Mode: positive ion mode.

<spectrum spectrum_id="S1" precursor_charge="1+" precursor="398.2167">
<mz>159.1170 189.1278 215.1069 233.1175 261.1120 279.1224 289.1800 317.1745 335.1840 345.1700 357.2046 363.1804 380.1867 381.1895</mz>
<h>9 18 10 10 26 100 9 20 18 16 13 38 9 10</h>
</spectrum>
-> Fragment formulas: 363.1804 C20H27O6+, 345.1700 C20H25O5+, 317.1745 C19H25O4+, 279.1224 C15H19O5+, 215.1069 C14H15O2+, 189.1278 C13H17O+. Ion C20H32NO7+, likely [M+NH4]+ of C20H28O7; structure open. Estimated probability 0.98. RT = 7.5 min

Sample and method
Source given for the study: environmental samples
Acquired on: Q Exactive
Preparation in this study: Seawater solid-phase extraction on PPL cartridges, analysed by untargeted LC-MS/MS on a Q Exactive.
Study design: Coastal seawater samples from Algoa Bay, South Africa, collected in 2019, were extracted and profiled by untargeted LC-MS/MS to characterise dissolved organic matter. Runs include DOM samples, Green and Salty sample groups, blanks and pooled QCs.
Extract: PPL solid-phase extraction
Material: coastal sea water DOM
Title: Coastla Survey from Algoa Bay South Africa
